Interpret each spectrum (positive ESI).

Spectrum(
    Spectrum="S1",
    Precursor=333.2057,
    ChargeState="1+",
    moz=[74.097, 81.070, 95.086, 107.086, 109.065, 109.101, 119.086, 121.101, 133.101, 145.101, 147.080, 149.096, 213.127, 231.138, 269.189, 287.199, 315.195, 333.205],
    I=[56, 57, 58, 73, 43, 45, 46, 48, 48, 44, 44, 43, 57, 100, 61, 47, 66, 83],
    label=["", "C6H9+", "C7H11+", "C8H11+", "C7H9O+", "C8H13+", "C9H11+", "", "", "", "", "", "C15H17O+", "C15H19O2+", "", "", "", "C20H29O4+ precursor"]
)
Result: Composition C20H29O4+; not identified further. RT 4.2 min.

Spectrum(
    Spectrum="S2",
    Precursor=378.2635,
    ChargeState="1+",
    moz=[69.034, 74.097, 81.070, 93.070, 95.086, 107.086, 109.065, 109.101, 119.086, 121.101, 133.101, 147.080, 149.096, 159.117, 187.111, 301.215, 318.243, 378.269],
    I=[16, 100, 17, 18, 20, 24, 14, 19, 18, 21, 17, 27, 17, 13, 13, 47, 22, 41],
    label=["C4H5O+", "C4H12N+", "C6H9+", "C7H9+", "C7H11+", "C8H11+", "C7H9O+", "C8H13+", "C9H11+", "", "", "", "", "", "", "", "C20H32NO2+ loss of C2H4O2", ""]
)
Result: Composition C22H36NO4+; not identified further. RT 4.2 min.

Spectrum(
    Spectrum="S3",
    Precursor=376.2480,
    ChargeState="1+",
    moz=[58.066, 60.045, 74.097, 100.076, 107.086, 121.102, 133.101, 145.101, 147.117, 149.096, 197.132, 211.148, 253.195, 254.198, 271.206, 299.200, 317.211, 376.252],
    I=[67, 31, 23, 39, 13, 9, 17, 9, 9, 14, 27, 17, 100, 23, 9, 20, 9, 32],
    label=["C3H8N+", "C2H6NO+", "C4H12N+", "C5H10NO+", "C8H11+", "", "", "", "", "", "C15H17+", "C16H19+", "C19H25+", "", "C19H27O+", "C20H27O2+ loss of C2H7NO2", "", "C22H34NO4+ precursor"]
)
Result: Composition C22H34NO4+; not identified further. RT 4.1 min.

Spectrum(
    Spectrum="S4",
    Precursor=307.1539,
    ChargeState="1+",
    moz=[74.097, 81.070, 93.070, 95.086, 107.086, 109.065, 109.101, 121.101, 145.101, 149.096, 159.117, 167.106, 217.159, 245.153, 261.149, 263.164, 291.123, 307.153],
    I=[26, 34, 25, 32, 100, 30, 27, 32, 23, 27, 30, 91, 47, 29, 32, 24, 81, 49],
    label=["", "C6H9+", "C7H9+", "C7H11+", "C8H11+", "C7H9O+", "C8H13+", "", "", "", "", "C10H15O2+", "C15H21O+ loss of C2H2O4", "", "C16H21O3+ loss of CH2O2", "C16H23O3+ loss of CO2", "C16H19O5+ loss of CH4", "C17H23O5+ precursor"]
)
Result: C17H23O5+; most likely C17H22O5 as [M+H]+. No structure assigned. RT 4.1 min.
Chance of each structure for C17H22O5 [M+H]+: Tenulin, CC1CC2OC(=O)C3(C)C2C(OC3(C)O)C2(C)C(=O)C=CC12: 0.22; CC1CCC23C4C(=O)OC2(C1)OC1OC(=O)C4C1(C)C3(C)C: 0.06; CC(C)(C)C1C2OC(=O)C1C1(C)CC3OC34C(=O)OC2C14C: 0.05; other: 0.67

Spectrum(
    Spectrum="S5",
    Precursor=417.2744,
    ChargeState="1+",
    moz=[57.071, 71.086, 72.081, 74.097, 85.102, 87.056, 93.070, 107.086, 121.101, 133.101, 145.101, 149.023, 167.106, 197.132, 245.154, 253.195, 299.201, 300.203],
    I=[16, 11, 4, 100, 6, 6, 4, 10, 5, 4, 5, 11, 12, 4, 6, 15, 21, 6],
    label=["C4H9+", "C5H11+", "C4H10N+", "C4H12N+", "C6H13+", "C3H7N2O+", "C7H9+", "C8H11+", "", "", "", "C8H5O3+", "C10H15O2+", "C15H17+", "C16H21O2+", "C19H25+", "C20H27O2+", ""]
)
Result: Composition C24H37N2O4+; not identified further. This ion alone may not settle the call. RT 4.2 min.

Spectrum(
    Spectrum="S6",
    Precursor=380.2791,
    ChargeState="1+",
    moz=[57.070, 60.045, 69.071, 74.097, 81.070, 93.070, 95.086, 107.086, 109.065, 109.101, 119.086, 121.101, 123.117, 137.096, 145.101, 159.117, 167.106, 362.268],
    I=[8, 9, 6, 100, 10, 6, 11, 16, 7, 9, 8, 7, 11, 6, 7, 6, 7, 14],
    label=["C4H9+", "C2H6NO+", "C5H9+", "C4H12N+", "C6H9+", "C7H9+", "C7H11+", "C8H11+", "C7H9O+", "C8H13+", "C9H11+", "", "", "C9H13O+", "", "", "C10H15O2+", ""]
)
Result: Composition C22H38NO4+; not identified further. RT 4.0 min.

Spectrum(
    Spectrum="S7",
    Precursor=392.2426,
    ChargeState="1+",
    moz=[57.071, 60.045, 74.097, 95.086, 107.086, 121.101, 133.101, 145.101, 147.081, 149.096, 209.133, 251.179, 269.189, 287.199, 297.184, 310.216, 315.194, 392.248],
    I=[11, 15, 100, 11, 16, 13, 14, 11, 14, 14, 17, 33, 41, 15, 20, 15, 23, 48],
    label=["C4H9+", "", "", "C7H11+", "C8H11+", "", "", "", "", "", "C16H17+", "C19H23+", "", "", "", "C21H28NO+ loss of CH6O4", "", "C22H34NO5+ precursor"]
)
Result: Composition C22H34NO5+; not identified further. RT 4.0 min.

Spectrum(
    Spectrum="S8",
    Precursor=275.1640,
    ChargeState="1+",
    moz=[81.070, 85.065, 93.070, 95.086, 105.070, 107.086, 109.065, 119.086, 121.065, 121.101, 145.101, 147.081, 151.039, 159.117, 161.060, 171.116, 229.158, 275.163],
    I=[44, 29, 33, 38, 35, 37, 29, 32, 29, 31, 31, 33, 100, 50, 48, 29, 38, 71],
    label=["C6H9+", "C5H9O+", "C7H9+", "C7H11+", "C8H9+", "C8H11+", "C7H9O+", "C9H11+", "C8H9O+", "", "", "", "C8H7O3+", "", "C10H9O2+", "", "C16H21O+ loss of CH2O2", "C17H23O3+ precursor"]
)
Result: Composition C17H23O3+; not identified further. RT 4.1 min.

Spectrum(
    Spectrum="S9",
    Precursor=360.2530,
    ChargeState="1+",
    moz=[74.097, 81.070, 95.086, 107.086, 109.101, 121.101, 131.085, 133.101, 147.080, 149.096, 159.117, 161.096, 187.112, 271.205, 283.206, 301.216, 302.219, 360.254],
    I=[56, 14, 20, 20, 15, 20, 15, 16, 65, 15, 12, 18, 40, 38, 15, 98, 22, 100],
    label=["C4H12N+", "C6H9+", "C7H11+", "C8H11+", "C8H13+", "", "", "", "", "", "", "C11H13O+", "C13H15O+", "", "C20H27O+ loss of C2H7NO2", "C20H29O2+ loss of C2H5NO", "", "C22H34NO3+ precursor"]
)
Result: Composition C22H34NO3+; not identified further. RT 4.1 min.

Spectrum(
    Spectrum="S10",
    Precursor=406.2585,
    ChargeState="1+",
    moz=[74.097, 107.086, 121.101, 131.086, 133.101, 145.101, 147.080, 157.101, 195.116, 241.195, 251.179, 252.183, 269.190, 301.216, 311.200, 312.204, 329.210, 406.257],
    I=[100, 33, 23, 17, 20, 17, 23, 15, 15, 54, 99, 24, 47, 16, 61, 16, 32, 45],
    label=["", "C8H11+", "", "", "", "", "", "", "C15H15+", "C18H25+", "", "", "C19H25O+", "C20H29O2+", "C21H27O2+ loss of C2H9NO3", "", "", "C23H36NO5+ precursor"]
)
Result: Composition C23H36NO5+; not identified further. RT 4.2 min.

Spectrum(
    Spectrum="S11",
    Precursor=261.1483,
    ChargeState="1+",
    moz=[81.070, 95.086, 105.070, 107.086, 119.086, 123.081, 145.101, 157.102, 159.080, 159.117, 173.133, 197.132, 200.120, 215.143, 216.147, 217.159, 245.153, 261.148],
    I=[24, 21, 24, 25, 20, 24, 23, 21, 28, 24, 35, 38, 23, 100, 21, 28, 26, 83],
    label=["C6H9+", "C7H11+", "C8H9+", "C8H11+", "C9H11+", "C8H11O+", "", "", "C11H11O+", "", "", "C15H17+ loss of CH2O2 + H2O", "C14H16O+•", "C15H19O+ loss of CH2O2", "", "C15H21O+ loss of CO2", "", "C16H21O3+ precursor"]
)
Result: Composition C16H21O3+; not identified further. RT 4.1 min.

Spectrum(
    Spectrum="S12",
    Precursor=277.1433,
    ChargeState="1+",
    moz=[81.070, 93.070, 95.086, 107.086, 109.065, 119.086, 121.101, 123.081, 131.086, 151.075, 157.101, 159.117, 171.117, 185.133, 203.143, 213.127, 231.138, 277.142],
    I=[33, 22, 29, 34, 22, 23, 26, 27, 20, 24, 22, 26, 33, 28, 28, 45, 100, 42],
    label=["C6H9+", "C7H9+", "C7H11+", "C8H11+", "C7H9O+", "C9H11+", "", "C8H11O+", "", "C9H11O2+", "", "", "", "C14H17+ loss of C2H4O4", "C14H19O+ loss of C2H2O3", "C15H17O+ loss of CH2O2 + H2O", "C15H19O2+ loss of CH2O2", "C16H21O4+ precursor"]
)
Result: Composition C16H21O4+; not identified further. RT 4.2 min.

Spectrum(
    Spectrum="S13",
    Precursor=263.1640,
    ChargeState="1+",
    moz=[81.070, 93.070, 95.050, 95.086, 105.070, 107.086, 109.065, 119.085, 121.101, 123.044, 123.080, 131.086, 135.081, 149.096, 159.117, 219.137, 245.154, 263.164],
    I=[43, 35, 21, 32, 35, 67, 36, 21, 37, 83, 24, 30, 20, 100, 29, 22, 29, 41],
    label=["C6H9+", "C7H9+", "C6H7O+", "C7H11+", "C8H9+", "C8H11+", "C7H9O+", "C9H11+", "", "", "C8H11O+", "", "C9H11O+", "", "", "C14H19O2+ loss of C2H4O", "C16H21O2+ loss of H2O", "C16H23O3+ precursor"]
)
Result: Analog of 7alpha-Hydroxydehydrocostus lactone (C=C1CCC2(O)C(=C)C(=O)OC2C2C(=C)CCC12); mass difference +16.0313, +CH4. Ion C16H23O3+, neutral C16H22O3. Treat the relationship as a lead only. RT 4.2 min.

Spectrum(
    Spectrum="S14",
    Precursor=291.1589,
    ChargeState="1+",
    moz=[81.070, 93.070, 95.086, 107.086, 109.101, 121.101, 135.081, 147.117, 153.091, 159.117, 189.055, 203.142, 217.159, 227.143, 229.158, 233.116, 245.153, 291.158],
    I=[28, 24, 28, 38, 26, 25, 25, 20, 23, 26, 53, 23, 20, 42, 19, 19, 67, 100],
    label=["C6H9+", "C7H9+", "C7H11+", "C8H11+", "C8H13+", "", "C9H11O+", "", "C9H13O2+", "", "C11H9O3+", "", "C15H21O+ loss of C2H2O3", "C16H19O+ loss of CH2O2 + H2O", "", "", "C16H21O2+ loss of CH2O2", "C17H23O4+ precursor"]
)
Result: Composition C17H23O4+; not identified further. RT 4.1 min.

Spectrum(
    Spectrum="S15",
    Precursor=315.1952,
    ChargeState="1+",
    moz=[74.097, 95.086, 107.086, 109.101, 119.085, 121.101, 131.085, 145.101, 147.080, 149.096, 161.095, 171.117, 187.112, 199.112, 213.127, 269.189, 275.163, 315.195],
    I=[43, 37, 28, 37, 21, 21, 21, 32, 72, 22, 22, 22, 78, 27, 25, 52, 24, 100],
    label=["", "C7H11+", "C8H11+", "C8H13+", "C9H11+", "", "", "", "", "", "C11H13O+", "", "C13H15O+", "C14H15O+", "C15H17O+", "", "", "C20H27O3+ precursor"]
)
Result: Composition C20H27O3+; not identified further. RT 4.2 min.
Chance of each structure: 12-Oxograndiflorenic acid, C=C1CC23CCC4C(C)(C(=O)O)CCCC4(C)C2=CC(=O)C1C3 as [M+H]+: 0.07; CC(C)(O)c1ccc2c(c1)C(O)CC1C(C)(C(=O)O)CCCC21C as [M+H-H2O]+: 0.07; CC(C)c1ccc2c(c1)C(=O)CC1C(C)(C(=O)O)CCCC21C as [M+H]+: 0.06; other: 0.80

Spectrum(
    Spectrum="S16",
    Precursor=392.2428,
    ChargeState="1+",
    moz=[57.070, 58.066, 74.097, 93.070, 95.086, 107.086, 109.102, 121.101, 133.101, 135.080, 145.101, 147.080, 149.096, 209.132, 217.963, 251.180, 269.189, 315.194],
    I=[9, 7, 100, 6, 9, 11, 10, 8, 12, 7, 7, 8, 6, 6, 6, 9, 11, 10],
    label=["C4H9+", "C3H8N+", "C4H12N+", "C7H9+", "C7H11+", "C8H11+", "C8H13+", "", "", "C9H11O+", "", "", "", "", "", "C19H23+", "C19H25O+", ""]
)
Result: Composition C22H34NO5+; not identified further. RT 4.1 min.

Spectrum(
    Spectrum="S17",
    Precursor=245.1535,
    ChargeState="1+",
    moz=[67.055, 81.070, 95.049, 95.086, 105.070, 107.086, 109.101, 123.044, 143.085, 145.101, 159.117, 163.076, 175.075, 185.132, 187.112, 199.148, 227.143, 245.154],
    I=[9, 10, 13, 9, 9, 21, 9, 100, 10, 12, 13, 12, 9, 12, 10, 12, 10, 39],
    label=["C5H7+", "C6H9+", "C6H7O+", "C7H11+", "C8H9+", "C8H11+", "C8H13+", "C7H7O2+", "C11H11+", "", "", "C10H11O2+ loss of C6H10", "C11H11O2+ loss of C5H10", "C14H17+ loss of C2H4O2", "C13H15O+ loss of C3H6O", "C15H19+ loss of CH2O2", "C16H19O+ loss of H2O", "C16H21O2+ precursor"]
)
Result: Composition C16H21O2+; not identified further. RT 4.3 min.

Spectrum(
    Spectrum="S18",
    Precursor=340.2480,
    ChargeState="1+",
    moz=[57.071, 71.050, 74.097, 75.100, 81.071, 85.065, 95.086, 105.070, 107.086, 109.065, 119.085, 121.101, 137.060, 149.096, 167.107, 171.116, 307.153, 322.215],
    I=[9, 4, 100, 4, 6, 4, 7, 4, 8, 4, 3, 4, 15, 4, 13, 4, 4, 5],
    label=["C4H9+", "", "", "", "C6H9+", "", "C7H11+", "", "C8H11+", "", "", "", "C8H9O2+", "", "C10H15O2+", "", "", ""]
)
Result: Composition C19H34NO4+; not identified further. RT 4.0 min.

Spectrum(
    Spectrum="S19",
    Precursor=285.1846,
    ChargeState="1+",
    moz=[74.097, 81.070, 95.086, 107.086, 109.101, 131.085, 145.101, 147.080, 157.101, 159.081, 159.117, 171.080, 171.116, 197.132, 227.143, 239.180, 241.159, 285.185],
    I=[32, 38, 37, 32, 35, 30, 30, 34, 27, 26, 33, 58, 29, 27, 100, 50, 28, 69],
    label=["", "C6H9+", "C7H11+", "C8H11+", "C8H13+", "", "", "", "", "C11H11O+", "", "C12H11O+", "", "C15H17+ loss of C4H8O2", "C16H19O+ loss of C3H6O", "C18H23+ loss of CH2O2", "C17H21O+ loss of C2H4O", "C19H25O2+ precursor"]
)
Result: Composition C19H25O2+; not identified further. RT 4.3 min.

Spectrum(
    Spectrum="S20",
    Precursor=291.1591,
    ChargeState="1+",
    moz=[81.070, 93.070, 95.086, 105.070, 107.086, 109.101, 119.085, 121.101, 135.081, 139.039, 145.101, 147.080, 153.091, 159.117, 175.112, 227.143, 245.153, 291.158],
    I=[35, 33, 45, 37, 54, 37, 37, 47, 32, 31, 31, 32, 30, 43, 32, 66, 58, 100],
    label=["C6H9+", "C7H9+", "C7H11+", "C8H9+", "C8H11+", "C8H13+", "C9H11+", "", "C9H11O+", "C7H7O3+", "", "", "C9H13O2+", "", "C12H15O+", "C16H19O+ loss of CH2O2 + H2O", "C16H21O2+ loss of CH2O2", "C17H23O4+ precursor"]
)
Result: Composition C17H23O4+; not identified further. RT 4.3 min.

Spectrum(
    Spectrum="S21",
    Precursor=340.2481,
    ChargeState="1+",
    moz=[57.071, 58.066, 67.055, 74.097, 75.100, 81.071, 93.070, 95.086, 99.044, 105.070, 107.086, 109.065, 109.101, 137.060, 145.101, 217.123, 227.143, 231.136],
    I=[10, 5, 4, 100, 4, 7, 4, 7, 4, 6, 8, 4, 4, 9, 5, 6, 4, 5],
    label=["C4H9+", "", "C5H7+", "", "", "C6H9+", "C7H9+", "C7H11+", "C5H7O2+", "C8H9+", "C8H11+", "C7H9O+", "C8H13+", "C8H9O2+", "", "", "C16H19O+", ""]
)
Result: Composition C19H34NO4+; not identified further. RT 4.3 min.

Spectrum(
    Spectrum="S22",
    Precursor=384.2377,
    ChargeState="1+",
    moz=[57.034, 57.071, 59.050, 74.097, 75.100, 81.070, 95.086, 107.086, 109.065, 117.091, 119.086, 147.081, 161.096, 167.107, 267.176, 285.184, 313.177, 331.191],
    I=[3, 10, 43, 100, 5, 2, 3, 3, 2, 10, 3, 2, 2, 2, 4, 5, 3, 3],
    label=["", "C4H9+", "C3H7O+", "", "", "", "", "", "", "C6H13O2+", "", "", "", "", "", "C19H25O2+ loss of CH9NO4", "", ""]
)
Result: Composition C20H34NO6+; not identified further. RT 4.1 min.

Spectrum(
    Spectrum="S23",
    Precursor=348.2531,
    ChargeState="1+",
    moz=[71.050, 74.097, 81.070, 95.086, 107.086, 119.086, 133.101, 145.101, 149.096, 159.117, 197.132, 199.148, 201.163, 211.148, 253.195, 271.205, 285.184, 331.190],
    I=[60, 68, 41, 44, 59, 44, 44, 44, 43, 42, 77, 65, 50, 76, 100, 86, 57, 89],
    label=["C4H7O+", "C4H12N+", "C6H9+", "C7H11+", "C8H11+", "C9H11+", "", "", "", "", "", "C15H19+", "C15H21+", "", "C19H25+ loss of C2H9NO3", "C19H27O+ loss of C2H7NO2", "", ""]
)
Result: Composition C21H34NO3+; not identified further. RT 4.1 min.

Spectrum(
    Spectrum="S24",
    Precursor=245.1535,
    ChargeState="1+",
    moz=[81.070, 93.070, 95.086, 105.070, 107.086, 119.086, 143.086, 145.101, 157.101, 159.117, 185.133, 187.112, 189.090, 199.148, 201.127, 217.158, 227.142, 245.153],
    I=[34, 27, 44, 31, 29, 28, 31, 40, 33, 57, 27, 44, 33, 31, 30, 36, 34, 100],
    label=["C6H9+", "C7H9+", "C7H11+", "C8H9+", "C8H11+", "C9H11+", "C11H11+", "", "", "", "C14H17+ loss of C2H4O2", "C13H15O+ loss of C3H6O", "C12H13O2+ loss of C4H8", "C15H19+ loss of CH2O2", "C14H17O+ loss of C2H4O", "C15H21O+ loss of CO", "C16H19O+ loss of H2O", "C16H21O2+ precursor"]
)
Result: Composition C16H21O2+; not identified further. RT 4.1 min.

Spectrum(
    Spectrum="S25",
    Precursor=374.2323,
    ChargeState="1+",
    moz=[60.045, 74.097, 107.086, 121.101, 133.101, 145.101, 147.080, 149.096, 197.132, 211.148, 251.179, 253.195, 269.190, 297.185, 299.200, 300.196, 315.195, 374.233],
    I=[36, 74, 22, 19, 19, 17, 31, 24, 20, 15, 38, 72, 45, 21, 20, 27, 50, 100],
    label=["C2H6NO+", "C4H12N+", "C8H11+", "", "", "", "", "", "C15H17+", "C16H19+", "C19H23+", "C19H25+", "C19H25O+", "C20H25O2+ loss of C2H7NO2", "C20H27O2+ loss of C2H5NO2", "C19H26NO2+ loss of C3H6O2", "", "C22H32NO4+ precursor"]
)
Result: Composition C22H32NO4+; not identified further. RT 4.2 min.

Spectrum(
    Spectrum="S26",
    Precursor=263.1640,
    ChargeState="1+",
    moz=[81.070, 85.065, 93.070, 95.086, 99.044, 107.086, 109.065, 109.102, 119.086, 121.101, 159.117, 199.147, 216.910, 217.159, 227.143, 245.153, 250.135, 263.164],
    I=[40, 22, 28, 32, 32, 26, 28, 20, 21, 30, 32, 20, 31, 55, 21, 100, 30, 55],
    label=["C6H9+", "C5H9O+", "C7H9+", "C7H11+", "C5H7O2+", "C8H11+", "C7H9O+", "C8H13+", "C9H11+", "", "", "C15H19+ loss of CH2O2 + H2O", "", "C15H21O+ loss of CH2O2", "C16H19O+ loss of 2 H2O", "C16H21O2+ loss of H2O", "", "C16H23O3+ precursor"]
)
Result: Composition C16H23O3+; not identified further. RT 4.1 min.

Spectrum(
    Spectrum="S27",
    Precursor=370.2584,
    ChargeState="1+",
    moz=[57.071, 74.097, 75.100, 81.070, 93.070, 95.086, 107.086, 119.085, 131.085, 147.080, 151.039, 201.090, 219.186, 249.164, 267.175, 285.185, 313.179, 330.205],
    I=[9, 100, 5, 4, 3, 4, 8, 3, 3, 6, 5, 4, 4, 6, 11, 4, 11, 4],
    label=["C4H9+", "", "", "C6H9+", "", "", "C8H11+", "", "", "", "C8H7O3+", "C13H13O2+", "", "", "C19H23O+", "", "", ""]
)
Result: Composition C20H36NO5+; not identified further. RT 4.0 min.

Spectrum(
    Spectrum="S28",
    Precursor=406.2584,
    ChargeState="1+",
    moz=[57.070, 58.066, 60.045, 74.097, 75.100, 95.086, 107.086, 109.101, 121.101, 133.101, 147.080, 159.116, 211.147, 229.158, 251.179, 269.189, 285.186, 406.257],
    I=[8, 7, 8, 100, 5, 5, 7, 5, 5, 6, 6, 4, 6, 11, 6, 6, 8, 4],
    label=["C4H9+", "C3H8N+", "C2H6NO+", "C4H12N+", "", "C7H11+", "C8H11+", "C8H13+", "", "", "", "", "C16H19+", "C16H21O+", "", "C19H25O+", "C19H25O2+", "C23H36NO5+ precursor"]
)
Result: Composition C23H36NO5+; not identified further. RT 4.1 min.

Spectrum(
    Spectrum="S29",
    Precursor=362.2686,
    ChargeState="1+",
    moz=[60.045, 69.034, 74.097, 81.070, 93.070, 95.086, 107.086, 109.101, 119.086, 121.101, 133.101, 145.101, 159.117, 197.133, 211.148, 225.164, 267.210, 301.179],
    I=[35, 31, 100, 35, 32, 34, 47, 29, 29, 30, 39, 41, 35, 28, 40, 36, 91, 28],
    label=["", "C4H5O+", "", "C6H9+", "C7H9+", "C7H11+", "C8H11+", "C8H13+", "C9H11+", "", "", "", "", "C15H17+", "", "", "", ""]
)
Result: Composition C22H36NO3+; not identified further. RT 4.3 min.

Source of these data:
Source given for the study: environmental samples
Mass spectrometer: Q Exactive HF
Preparation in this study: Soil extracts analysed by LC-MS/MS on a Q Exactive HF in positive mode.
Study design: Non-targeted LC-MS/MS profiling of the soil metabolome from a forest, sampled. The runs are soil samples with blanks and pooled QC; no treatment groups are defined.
Method: positive mode LC-MS/MS, Q Exactive HF
Material: forest soil
Setting: forest
Data set: Tuebingen Forest Soil Meta-Metabolome
